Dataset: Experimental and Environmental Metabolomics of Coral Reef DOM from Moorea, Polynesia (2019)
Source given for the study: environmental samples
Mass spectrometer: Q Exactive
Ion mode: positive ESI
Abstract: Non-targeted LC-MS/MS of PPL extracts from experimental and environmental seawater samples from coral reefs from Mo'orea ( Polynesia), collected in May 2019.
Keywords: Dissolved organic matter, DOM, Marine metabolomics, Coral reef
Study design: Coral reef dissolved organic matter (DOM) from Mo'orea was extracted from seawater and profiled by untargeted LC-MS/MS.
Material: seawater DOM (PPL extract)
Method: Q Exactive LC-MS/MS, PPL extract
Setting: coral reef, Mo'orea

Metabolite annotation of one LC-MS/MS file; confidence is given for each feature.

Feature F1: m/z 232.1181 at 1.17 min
83.0494:0.59 "C5H7O+"
84.0446:1.00 "C4H6NO+"
85.0286:0.50 "C4H5O2+"
86.0602:0.26 "C4H8NO+"
95.0492:0.28 "C6H7O+"
97.0284:0.20 "C5H5O2+"
98.0602:0.66 "C5H8NO+"
99.0440:0.26 "C5H7O2+"
104.0707:0.35 "C4H10NO2+"
110.0602:0.45 "C6H8NO+"
111.0441:0.92 "C6H7O2+"
112.0758:0.29 "C6H10NO+"
113.0596:0.18 "C6H9O2+"
114.0549:0.26 "C5H8NO2+"
122.0602:0.26 "C7H8NO+"
126.0551:0.92 "C6H8NO2+"
128.0707:0.56 "C6H10NO2+"
129.0548:0.30 "C6H9O3+"
138.0551:0.67 "C7H8NO2+ (C3H10O3 lost)"
140.0706:0.97 "C7H10NO2+ (C3H8O3 lost)"
141.0548:0.18 "C7H9O3+ (C3H9NO2 lost)"
152.0705:0.37 "C8H10NO2+ (C2H8O3 lost)"
154.0497:0.25 "C7H8NO3+ (C3H10O2 lost)"
154.0864:0.36 "C8H12NO2+ (C2H6O3 lost)"
155.0704:0.37 "C8H11O3+ (C2H7NO2 lost)"
158.0817:0.22 "C7H12NO3+ (C3H6O2 lost)"
168.0659:0.18 "C8H10NO3+ (C2H8O2 lost)"
170.0812:0.48 "C8H12NO3+ (C2H6O2 lost)"
172.0609:0.23 "C7H10NO4+ (C3H8O lost)"
172.0970:0.26 "C8H14NO3+ (C2H4O2 lost)"
182.0811:0.44 "C9H12NO3+ (CH6O2 lost)"
196.0600:0.21
196.0964:0.35 "C10H14NO3+ (2 H2O lost)"
200.0916:0.35 "C9H14NO4+ (CH4O lost)"
214.0701:0.18
214.1062:0.49
Assignment: Composition C10H18NO5+; not identified further.

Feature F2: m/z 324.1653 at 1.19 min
83.0493:0.07 "C5H7O+"
84.0446:0.17 "C4H6NO+"
85.0286:0.10 "C4H5O2+"
87.0442:0.24 "C4H7O2+"
88.0760:0.07 "C4H10NO+"
94.0653:0.08 "C6H8N+"
95.0493:0.07 "C6H7O+"
97.0286:0.06 "C5H5O2+"
98.0602:0.18 "C5H8NO+"
99.0442:0.08 "C5H7O2+"
111.0442:0.09 "C6H7O2+"
112.0758:0.06 "C6H10NO+"
113.0597:0.06 "C6H9O2+"
115.0390:0.08 "C5H7O3+"
116.0707:0.15 "C5H10NO2+"
127.0391:0.09 "C6H7O3+"
128.0707:0.08 "C6H10NO2+"
130.0864:0.64 "C6H12NO2+"
138.1279:0.06 "C9H16N+"
139.0393:0.06 "C7H7O3+"
146.0813:0.36 "C6H12NO3+"
158.0810:0.06 "C7H12NO3+"
164.0707:0.06 "C9H10NO2+"
178.0859:0.05 "C10H12NO2+"
181.0497:0.05
190.1081:0.08 "C8H16NO4+"
224.0918:0.06 "C11H14NO4+"
242.1008:0.05
256.1179:0.05 "C12H18NO5+ (CH8O3 lost)"
260.1133:0.10 "C11H18NO6+ (C2H8O2 lost)"
274.1284:0.14 "C12H20NO6+ (CH6O2 lost)"
279.1352:0.05
292.1394:1.00 "C12H22NO7+ (CH4O lost)"
306.1027:0.10
306.1354:0.06
307.1291:0.15
Assignment: C13H26NO8+; most likely C13H25NO8 as [M+H]+. No structure assigned. Class: Organooxygen compounds.

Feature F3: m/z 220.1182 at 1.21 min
82.0654:0.07 "C5H8N+"
83.0493:0.21 "C5H7O+"
84.0446:0.36 "C4H6NO+"
85.0286:0.09 "C4H5O2+"
86.0602:0.14 "C4H8NO+"
97.0286:0.04 "C5H5O2+"
98.0603:0.06 "C5H8NO+"
99.0441:0.06 "C5H7O2+"
100.0757:0.06 "C5H10NO+"
110.0602:0.37 "C6H8NO+"
111.0441:0.41 "C6H7O2+"
114.0550:0.09 "C5H8NO2+"
116.0705:0.04 "C5H10NO2+"
126.0551:0.46 "C6H8NO2+ (C3H10O3 lost)"
128.0707:1.00 "C6H10NO2+ (C3H8O3 lost)"
142.0865:0.05 "C7H12NO2+ (C2H6O3 lost)"
146.0813:0.29 "C6H12NO3+ (C3H6O2 lost)"
152.0708:0.22 "C8H10NO2+ (CH8O3 lost)"
156.0656:0.05 "C7H10NO3+ (C2H8O2 lost)"
170.0813:0.82 "C8H12NO3+ (CH6O2 lost)"
188.0919:0.62 "C8H14NO4+ (CH4O lost)"
202.1074:0.06 "C9H16NO4+ (H2O lost)"
202.1234:0.07
Assignment: C9H18NO5+; most likely C9H17NO5 as [M+H]+. No structure assigned. Class: Organooxygen compounds.

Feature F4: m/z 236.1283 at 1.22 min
83.0493:0.02 "C5H7O+"
84.0446:0.01 "C4H6NO+"
86.0602:0.01 "C4H8NO+"
88.0758:0.01 "C4H10NO+"
95.0493:0.01 "C6H7O+"
97.0286:0.03 "C5H5O2+"
97.0652:0.01 "C6H9O+"
99.0442:0.02 "C5H7O2+"
110.0603:0.02 "C6H8NO+"
111.0442:0.03 "C6H7O2+"
113.0599:0.02 "C6H9O2+"
126.0551:0.03 "C6H8NO2+"
127.0394:0.01 "C6H7O3+"
128.0708:0.03 "C6H10NO2+"
129.0549:0.01 "C6H9O3+"
138.0551:0.02 "C7H8NO2+ (C6H10O lost)"
141.0547:0.02 "C7H9O3+ (C6H9N lost)"
144.0656:0.02 "C6H10NO3+ (C7H8 lost)"
159.0654:0.02
162.0923:0.01 "C10H12NO+ (C3H6O2 lost)"
168.0656:0.03 "C8H10NO3+ (C5H8 lost)"
172.0980:0.02 "C8H14NO3+ (C5H4 lost)"
174.1273:0.01 "C12H16N+ (CH2O3 lost)"
176.1082:0.02 "C11H14NO+ (C2H4O2 lost)"
178.0863:0.01 "C10H12NO2+ (C3H6O lost)"
186.0761:0.04
190.0860:0.02 "C11H12NO2+ (C2H6O lost)"
190.1219:0.03 "C12H16NO+ (CH2O2 lost)"
192.1013:0.02 "C11H14NO2+ (C2H4O lost)"
200.1071:0.02 "C13H14NO+ (2 H2O lost)"
201.0751:0.02
204.0878:0.05
218.0817:0.03
218.1183:0.08 "C13H16NO2+ (H2O lost)"
218.1538:0.02
236.1297:1.00 "C13H18NO3+ precursor"
Assignment: Composition C13H18NO3+; not identified further.

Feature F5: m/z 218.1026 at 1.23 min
83.0493:0.12 "C5H7O+"
84.0446:0.36 "C4H6NO+"
85.0285:0.08 "C4H5O2+"
86.0601:0.08 "C4H8NO+"
96.0445:0.13 "C5H6NO+"
97.0285:0.15 "C5H5O2+"
97.0649:0.07 "C6H9O+"
98.0602:0.31 "C5H8NO+"
99.0442:0.14 "C5H7O2+"
109.0286:0.07 "C6H5O2+"
110.0603:0.06 "C6H8NO+"
111.0442:0.23 "C6H7O2+"
112.0757:0.09 "C6H10NO+"
113.0597:0.10 "C6H9O2+"
114.0551:0.14 "C5H8NO2+"
116.0711:0.06 "C5H10NO2+"
118.0497:0.06 "C4H8NO3+"
126.0551:1.00 "C6H8NO2+ (C3H8O3 lost)"
127.0391:0.13 "C6H7O3+ (C3H9NO2 lost)"
128.0706:0.08 "C6H10NO2+ (C3H6O3 lost)"
129.0547:0.07 "C6H9O3+ (C3H7NO2 lost)"
138.0551:0.84 "C7H8NO2+ (C2H8O3 lost)"
140.0707:0.25 "C7H10NO2+ (C2H6O3 lost)"
141.0547:0.14 "C7H9O3+ (C2H7NO2 lost)"
144.0657:0.25 "C6H10NO3+ (C3H6O2 lost)"
155.1067:0.06
156.0654:0.10 "C7H10NO3+ (C2H6O2 lost)"
158.0814:0.50 "C7H12NO3+ (C2H4O2 lost)"
159.0921:0.06
168.0656:0.37 "C8H10NO3+ (CH6O2 lost)"
176.0925:0.11 "C7H14NO4+ (C2H2O lost)"
182.0811:0.17 "C9H12NO3+ (2 H2O lost)"
183.1015:0.11
186.0764:0.25 "C8H12NO4+ (CH4O lost)"
200.0921:0.24 "C9H14NO4+ (H2O lost)"
201.1121:0.07
Assignment: Composition C9H16NO5+; not identified further.

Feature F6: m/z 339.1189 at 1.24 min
83.0494:0.09 "C5H7O+"
85.0288:0.10 "C4H5O2+"
98.0602:0.09 "C5H8NO+"
99.0443:0.09 "C5H7O2+"
109.0650:0.06 "C7H9O+"
110.0602:0.09 "C6H8NO+"
111.0442:0.10 "C6H7O2+"
125.0601:0.07 "C7H9O2+"
130.0863:0.06 "C6H12NO2+"
149.0602:0.07 "C9H9O2+"
159.0809:0.07 "C11H11O+"
160.0973:0.09 "C7H14NO3+"
161.0995:0.14
173.0969:0.06 "C12H13O+"
206.0819:0.06 "C11H12NO3+"
232.0974:0.11 "C13H14NO3+"
247.1078:0.07 "C13H15N2O3+ (C2H4O4 lost)"
265.1183:0.08 "C13H17N2O4+ (C2H2O3 lost)"
275.1020:0.16
275.1371:0.06
276.0872:0.07 "C14H14NO5+ (CH5NO2 lost)"
277.1191:0.17 "C14H17N2O4+ (CH2O3 lost)"
279.0977:0.08 "C13H15N2O5+ (C2H4O2 lost)"
293.1133:0.19 "C14H17N2O5+ (CH2O2 lost)"
294.1401:0.07
303.0971:0.16 "C15H15N2O5+ (2 H2O lost)"
303.1321:0.11
304.0826:0.09 "C15H14NO6+ (H2O + NH3 lost)"
304.1221:0.08
307.1286:0.09
307.1617:0.13
321.1089:0.61 "C15H17N2O6+ (H2O lost)"
321.1453:0.39
322.0935:0.16 "C15H16NO7+ (NH3 lost)"
322.1378:0.22
339.1193:1.00 "C15H19N2O7+ precursor"
Assignment: Composition C15H19N2O7+; not identified further.

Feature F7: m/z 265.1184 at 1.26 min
81.0337:0.02 "C5H5O+"
83.0494:0.03 "C5H7O+"
84.0447:0.02 "C4H6NO+"
85.0287:0.02 "C4H5O2+"
87.0442:0.02 "C4H7O2+"
95.0494:0.02 "C6H7O+"
97.0285:0.02 "C5H5O2+"
99.0441:0.02 "C5H7O2+"
107.0859:0.02 "C8H11+"
109.0650:0.02 "C7H9O+"
110.0603:0.02 "C6H8NO+"
111.0442:0.04 "C6H7O2+"
119.0857:0.02 "C9H11+"
126.0551:0.07 "C6H8NO2+"
127.0391:0.02 "C6H7O3+"
128.0707:0.04 "C6H10NO2+"
131.0857:0.02 "C10H11+"
145.1014:0.02 "C11H13+"
152.0714:0.02 "C8H10NO2+"
161.0960:0.02 "C11H13O+"
170.0814:0.14 "C8H12NO3+ (C5H5NO lost)"
188.0920:0.12 "C8H14NO4+ (C5H3N lost)"
203.1194:0.02
204.1026:0.03 "C12H14NO2+ (CH3NO2 lost)"
219.1137:0.04 "C12H15N2O2+ (CH2O2 lost)"
219.1391:0.01
220.0972:0.02 "C12H14NO3+ (CH3NO lost)"
220.1179:0.02
221.1289:0.02 "C12H17N2O2+ (CO2 lost)"
229.0978:0.02 "C13H13N2O2+ (2 H2O lost)"
233.1228:0.02
247.1086:0.30 "C13H15N2O3+ (H2O lost)"
247.1473:0.06
248.0909:0.03
248.1283:0.02
265.1197:1.00 "C13H17N2O4+ precursor"
Assignment: Composition C13H17N2O4+; not identified further.

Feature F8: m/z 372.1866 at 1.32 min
75.0444:0.24 "C3H7O2+"
81.0337:0.13 "C5H5O+"
83.0494:0.30 "C5H7O+"
85.0286:1.00 "C4H5O2+"
85.0650:0.09 "C5H9O+"
87.0443:0.94 "C4H7O2+"
97.0285:0.49 "C5H5O2+"
99.0441:0.57 "C5H7O2+"
101.0598:0.33 "C5H9O2+"
109.0287:0.11 "C6H5O2+"
111.0442:0.42 "C6H7O2+"
113.0597:0.10 "C6H9O2+"
115.0391:0.15 "C5H7O3+"
115.0753:0.11 "C6H11O2+"
117.0546:0.11 "C5H9O3+"
127.0391:0.57 "C6H7O3+"
129.0547:0.32 "C6H9O3+"
141.0548:0.21 "C7H9O3+"
143.0703:0.14 "C7H11O3+"
145.0497:0.37 "C6H9O4+"
155.0340:0.63 "C7H7O4+"
159.0654:0.42 "C7H11O4+"
161.0816:0.14 "C7H13O4+"
173.0446:0.23 "C7H9O5+"
177.0763:0.42 "C7H13O5+"
191.0559:0.11 "C7H11O6+"
191.0913:0.08 "C8H15O5+"
245.0820:0.09
291.0887:0.16
309.1032:0.12
319.0836:0.17
319.1198:0.11
337.0960:0.30
337.1308:0.17
354.1181:0.14
355.1048:0.31
Assignment: C14H30NO10+; most likely C14H26O10 as [M+NH4]+. No structure assigned.

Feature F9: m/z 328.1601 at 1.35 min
75.0444:0.21 "C3H7O2+"
81.0337:0.11 "C5H5O+"
83.0495:0.09 "C5H7O+"
85.0286:0.47 "C4H5O2+"
87.0442:1.00 "C4H7O2+"
97.0286:0.83 "C5H5O2+"
99.0443:0.29 "C5H7O2+"
101.0599:0.13 "C5H9O2+"
103.0391:0.12 "C4H7O3+"
111.0442:0.30 "C6H7O2+"
115.0392:0.51 "C5H7O3+"
117.0548:0.16 "C5H9O3+"
123.0443:0.09 "C7H7O2+"
127.0393:0.26 "C6H7O3+"
129.0547:0.26 "C6H9O3+"
133.0498:0.32 "C5H9O4+"
139.0392:0.42 "C7H7O3+"
147.0654:0.18 "C6H11O4+"
151.0392:0.16 "C8H7O3+"
155.0338:0.13 "C7H7O4+"
165.0551:0.11 "C9H9O3+"
169.0497:0.31 "C8H9O4+"
183.0656:0.11 "C9H11O4+"
197.0453:0.09 "C9H9O5+"
211.0604:0.45 "C10H11O5+"
225.0755:0.15 "C11H13O5+"
229.0701:0.18 "C10H13O6+ (C2H13NO3 lost)"
243.0868:0.17 "C11H15O6+ (CH11NO3 lost)"
261.0966:0.19 "C11H17O7+ (CH9NO2 lost)"
264.0851:0.09
279.1075:0.22 "C11H19O8+ (CH7NO lost)"
293.1059:0.11
293.1413:0.09
310.0934:0.15
310.1330:0.08
311.1214:0.17
Assignment: C12H26NO9+; most likely C12H22O9 as [M+NH4]+. No structure assigned. Class: Organooxygen compounds.

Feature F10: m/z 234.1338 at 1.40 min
83.0493:0.54 "C5H7O+"
93.0699:0.13 "C7H9+"
95.0492:0.19 "C6H7O+"
97.0649:0.35 "C6H9O+"
98.0602:0.16 "C5H8NO+"
99.0442:1.00 "C5H7O2+"
100.0757:0.22 "C5H10NO+"
101.0599:0.16 "C5H9O2+"
110.0602:0.38 "C6H8NO+"
111.0441:0.57 "C6H7O2+"
113.0599:0.22 "C6H9O2+"
124.0759:0.27 "C7H10NO+"
125.0598:0.80 "C7H9O2+"
128.0708:0.36 "C6H10NO2+"
135.0801:0.12 "C9H11O+ (CH9NO4 lost)"
139.0391:0.15 "C7H7O3+ (C3H13NO2 lost)"
139.0754:0.12 "C8H11O2+ (C2H9NO3 lost)"
140.0706:0.18 "C7H10NO2+ (C3H10O3 lost)"
142.0503:0.11
142.0864:0.70 "C7H12NO2+ (C3H8O3 lost)"
143.0704:0.28 "C7H11O3+ (C3H9NO2 lost)"
152.0706:0.35 "C8H10NO2+ (C2H10O3 lost)"
153.0911:0.13 "C9H13O2+ (CH7NO3 lost)"
155.0704:0.15 "C8H11O3+ (C2H9NO2 lost)"
157.0864:0.15 "C8H13O3+ (C2H7NO2 lost)"
163.0757:0.12 "C10H11O2+ (H9NO3 lost)"
166.0863:0.33 "C9H12NO2+ (CH8O3 lost)"
170.0816:0.29 "C8H12NO3+ (C2H8O2 lost)"
181.0861:0.60 "C10H13O3+ (2 H2O + NH3 lost)"
184.0972:0.46 "C9H14NO3+ (CH6O2 lost)"
188.1061:0.17
199.0966:0.82 "C10H15O4+ (H2O + NH3 lost)"
202.1076:0.60 "C9H16NO4+ (CH4O lost)"
216.1022:0.29
216.1225:0.15 "C10H18NO4+ (H2O lost)"
217.1077:0.54 "C10H17O5+ (NH3 lost)"
Assignment: C10H20NO5+; most likely C10H19NO5 as [M+H]+. No structure assigned. Class: Organooxygen compounds.

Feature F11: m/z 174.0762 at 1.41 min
86.0602:0.05 "C4H8NO+ (C3H4O3 lost)"
96.0445:0.08 "C5H6NO+ (C2H6O3 lost)"
100.0394:0.41 "C4H6NO2+ (C3H6O2 lost)"
114.0551:0.14 "C5H8NO2+ (C2H4O2 lost)"
128.0707:0.26 "C6H10NO2+ (CH2O2 lost)"
132.0656:1.00 "C5H10NO3+ (C2H2O lost)"
142.0500:0.33 "C6H8NO3+ (CH4O lost)"
156.0656:0.10 "C7H10NO3+ (H2O lost)"
174.0773:0.16 "C7H12NO4+ precursor"
Assignment: C7H12NO4+; most likely C7H11NO4 as [M+H]+. No structure assigned.

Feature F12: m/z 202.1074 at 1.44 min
75.0443:0.16 "C3H7O2+"
82.0653:0.15 "C5H8N+"
83.0493:0.41 "C5H7O+"
84.0446:1.00 "C4H6NO+"
85.0285:0.05 "C4H5O2+"
86.0603:0.10 "C4H8NO+"
96.0444:0.06 "C5H6NO+"
96.0809:0.10 "C6H10N+"
97.0649:0.29 "C6H9O+"
98.0602:0.27 "C5H8NO+"
99.0442:0.76 "C5H7O2+"
100.0758:0.22 "C5H10NO+"
110.0602:0.37 "C6H8NO+ (C3H8O3 lost)"
111.0442:0.49 "C6H7O2+ (C3H9NO2 lost)"
112.0760:0.08 "C6H10NO+ (C3H6O3 lost)"
114.0551:0.10 "C5H8NO2+ (C4H8O2 lost)"
114.0915:0.06 "C6H12NO+ (C3H4O3 lost)"
124.0759:0.26 "C7H10NO+ (C2H6O3 lost)"
125.0599:0.53 "C7H9O2+ (C2H7NO2 lost)"
126.0551:0.82 "C6H8NO2+ (C3H8O2 lost)"
128.0708:0.42 "C6H10NO2+ (C3H6O2 lost)"
138.0912:0.06 "C8H12NO+ (CH2O2 + H2O lost)"
139.0754:0.05 "C8H11O2+ (CH5NO2 lost)"
140.0708:0.22 "C7H10NO2+ (C2H6O2 lost)"
142.0497:0.10 "C6H8NO3+ (C3H8O lost)"
142.0864:0.56 "C7H12NO2+ (C2H4O2 lost)"
143.0706:0.12 "C7H11O3+ (C2H5NO lost)"
152.0708:0.24 "C8H10NO2+ (CH6O2 lost)"
156.0654:0.07 "C7H10NO3+ (C2H6O lost)"
160.0976:0.05 "C7H14NO3+ (C2H2O lost)"
166.0861:0.13 "C9H12NO2+ (2 H2O lost)"
170.0813:0.25 "C8H12NO3+ (CH4O lost)"
170.1179:0.07
184.0969:0.23 "C9H14NO3+ (H2O lost)"
185.0810:0.05 "C9H13O4+ (NH3 lost)"
202.1070:0.50 "C9H16NO4+ precursor"
Assignment: Composition C9H16NO4+; not identified further. Possibly formed in the source.

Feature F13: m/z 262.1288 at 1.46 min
82.0653:0.20 "C5H8N+"
83.0494:0.16 "C5H7O+"
84.0446:0.17 "C4H6NO+"
86.0600:0.17 "C4H8NO+"
95.0494:0.16 "C6H7O+"
97.0649:0.20 "C6H9O+"
98.0602:0.50 "C5H8NO+"
99.0445:0.19 "C5H7O2+"
110.0603:0.20 "C6H8NO+"
111.0443:0.22 "C6H7O2+"
114.0551:0.22 "C5H8NO2+"
124.0760:0.23 "C7H10NO+"
125.0598:0.25 "C7H9O2+"
126.0552:1.00 "C6H8NO2+"
142.0501:0.45 "C6H8NO3+"
144.0657:0.21 "C6H10NO3+"
152.0706:0.32 "C8H10NO2+"
153.0550:0.27 "C8H9O3+"
167.0707:0.26 "C9H11O3+ (C2H9NO3 lost)"
168.0659:0.48 "C8H10NO3+ (C3H10O3 lost)"
170.0816:0.50 "C8H12NO3+ (C3H8O3 lost)"
181.0859:0.19 "C10H13O3+ (CH7NO3 lost)"
184.0969:0.48 "C9H14NO3+ (C2H6O3 lost)"
185.0809:0.16 "C9H13O4+ (C2H7NO2 lost)"
186.0763:0.20 "C8H12NO4+ (C3H8O2 lost)"
188.0918:0.24 "C8H14NO4+ (C3H6O2 lost)"
202.0714:0.19 "C8H12NO5+ (C3H8O lost)"
202.1075:0.42 "C9H16NO4+ (C2H4O2 lost)"
209.0801:0.19
216.1034:0.20
220.1173:0.32 "C9H18NO5+ (C2H2O lost)"
227.0896:0.31
230.1015:0.22
244.1181:0.88 "C11H18NO5+ (H2O lost)"
244.1372:0.20
245.1022:0.24 "C11H17O6+ (NH3 lost)"
Assignment: Composition C11H20NO6+; not identified further.

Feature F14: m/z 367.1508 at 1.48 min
83.0495:0.07 "C5H7O+"
85.0286:0.06 "C4H5O2+"
95.0492:0.05 "C6H7O+"
97.0286:0.07 "C5H5O2+"
99.0441:0.07 "C5H7O2+"
111.0441:0.07 "C6H7O2+"
126.0551:0.06 "C6H8NO2+"
128.0707:0.05 "C6H10NO2+"
135.0441:0.06 "C8H7O2+"
136.0757:0.05 "C8H10NO+"
144.0811:0.09 "C10H10N+"
156.0810:0.08 "C11H10N+"
170.0601:0.06 "C11H8NO+"
184.0758:0.06 "C12H10NO+"
188.0705:0.09 "C11H10NO2+"
202.0864:0.09 "C12H12NO2+"
229.0997:0.13
230.0815:0.23 "C13H12NO3+"
232.0971:0.05 "C13H14NO3+"
247.1091:0.14
258.1125:0.06 "C15H16NO3+"
272.1145:0.12
303.0995:0.08
303.1309:0.09 "C13H21NO7+•"
305.1136:0.07 "C15H17N2O5+ (C2H6O2 lost)"
307.0922:0.05 "C14H15N2O6+ (C3H8O lost)"
321.1077:0.11 "C15H17N2O6+ (C2H6O lost)"
321.1444:0.06 "C16H21N2O5+ (CH2O2 lost)"
331.0920:0.09
331.1245:0.11
332.1163:0.14
349.1024:0.27
349.1400:0.28 "C17H21N2O6+ (H2O lost)"
350.0896:0.07
350.1308:0.25
367.1515:1.00 "C17H23N2O7+ precursor"
Assignment: C17H23N2O7+; most likely C17H22N2O7 as [M+H]+. No structure assigned.

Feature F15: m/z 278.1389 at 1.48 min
83.0493:0.04 "C5H7O+"
85.0285:0.03 "C4H5O2+"
86.0603:0.02 "C4H8NO+"
95.0494:0.02 "C6H7O+"
98.0602:0.02 "C5H8NO+"
99.0443:0.02 "C5H7O2+"
100.0758:0.01 "C5H10NO+"
101.0599:0.02 "C5H9O2+"
110.0602:0.03 "C6H8NO+"
111.0443:0.04 "C6H7O2+"
113.0600:0.02 "C6H9O2+"
118.0864:0.02 "C5H12NO2+"
124.0759:0.01 "C7H10NO+"
125.0599:0.04 "C7H9O2+"
126.0551:0.02 "C6H8NO2+"
128.0708:0.02 "C6H10NO2+"
129.0548:0.03 "C6H9O3+"
138.0548:0.01 "C7H8NO2+"
158.0814:0.04 "C7H12NO3+"
184.0973:0.01 "C9H14NO3+ (C6H6O lost)"
216.1390:0.01 "C14H18NO+ (CH2O3 lost)"
218.1185:0.03 "C13H16NO2+ (C2H4O2 lost)"
225.0760:0.02
225.1128:0.01 "C12H17O4+ (C3H3N lost)"
228.0866:0.02
228.1236:0.02 "C11H18NO4+ (C4H2 lost)"
232.0980:0.02 "C13H14NO3+ (C2H6O lost)"
232.1329:0.03 "C14H18NO2+ (CH2O2 lost)"
243.0862:0.02
246.1338:0.04
250.1064:0.02
260.0935:0.02
260.1289:0.06 "C15H18NO3+ (H2O lost)"
260.1660:0.02
261.1251:0.02
278.1400:1.00 "C15H20NO4+ precursor"
Assignment: Composition C15H20NO4+; not identified further.

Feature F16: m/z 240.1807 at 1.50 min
75.0444:0.06 "C3H7O2+"
81.0337:0.22 "C5H5O+"
85.0285:0.20 "C4H5O2+"
87.0442:0.21 "C4H7O2+"
89.0598:0.62 "C4H9O2+"
90.0632:0.10
95.0490:0.07 "C6H7O+"
97.0285:0.18 "C5H5O2+"
99.0442:0.64 "C5H7O2+"
101.0233:0.07 "C4H5O3+"
101.0599:0.08 "C5H9O2+"
103.0391:0.10 "C4H7O3+"
109.0285:0.17
111.0442:0.18 "C6H7O2+"
113.0598:0.17 "C6H9O2+"
115.0393:0.06 "C5H7O3+"
127.0392:0.55
127.0753:0.09 "C7H11O2+"
129.0544:0.06 "C6H9O3+"
133.0860:0.37
141.0547:0.23
151.0968:0.07 "C6H15O4+ (C4H11NO lost)"
155.0341:0.18
159.0654:0.45
166.0862:0.06
173.0812:0.28
177.1129:0.07 "C8H17O4+ (C2H9NO lost)"
178.0852:0.08
191.0919:0.13
194.0811:0.10
195.1233:1.00 "C8H19O5+ (C2H7N lost)"
204.1014:0.09
222.0759:0.17
222.1113:0.20
222.1482:0.16
223.1077:0.10
Assignment: C10H26NO5+; most likely C10H22O5 as [M+NH4]+. No structure assigned.

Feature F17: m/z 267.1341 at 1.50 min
83.0493:0.02 "C5H7O+"
93.0701:0.03 "C7H9+"
95.0492:0.03 "C6H7O+"
99.0441:0.02 "C5H7O2+"
105.0700:0.02 "C8H9+"
107.0856:0.03 "C8H11+"
109.0651:0.03 "C7H9O+"
110.0600:0.02 "C6H8NO+"
117.0547:0.02 "C5H9O3+"
119.0858:0.04 "C9H11+"
121.0650:0.02 "C8H9O+"
127.0392:0.05 "C6H7O3+"
133.1014:0.03 "C10H13+"
138.0662:0.05
138.0914:0.02 "C8H12NO+"
161.0966:0.04 "C11H13O+"
163.0755:0.02 "C10H11O2+"
180.1021:0.02 "C10H14NO2+ (C3H5NO2 lost)"
182.0811:0.03 "C9H12NO3+ (C4H7NO lost)"
187.0898:0.02
189.1272:0.02
203.1066:0.02
204.1017:0.02 "C12H14NO2+ (CH5NO2 lost)"
205.1340:0.02 "C12H17N2O+ (CH2O3 lost)"
207.1150:0.02
208.0977:0.03 "C11H14NO3+ (C2H5NO lost)"
221.1303:0.04
222.1111:0.02
231.1126:0.04 "C13H15N2O2+ (2 H2O lost)"
231.1388:0.02
235.1079:0.02 "C12H15N2O3+ (CH4O lost)"
249.0889:0.05
249.1239:0.23 "C13H17N2O3+ (H2O lost)"
249.1518:0.02
250.1051:0.06
267.1350:1.00 "C13H19N2O4+ precursor"
Assignment: Tentative composition C13H19N2O4+.

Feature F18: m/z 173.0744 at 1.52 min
81.0337:0.03 "C5H5O+ (C2H8N2S lost)"
95.0492:0.02 "C6H7O+ (CH6N2S lost)"
97.0285:0.03
113.0598:0.05
114.0915:0.04 "C6H12NO+ (CHNS lost)"
117.0117:0.16 "C3H5N2OS+ (C4H8 lost)"
145.0431:0.60 "C5H9N2OS+ (C2H4 lost)"
173.0744:1.00 "C7H13N2OS+ precursor"
Assignment: C7H13N2OS+; most likely C7H12N2OS as [M+H]+. No structure assigned.
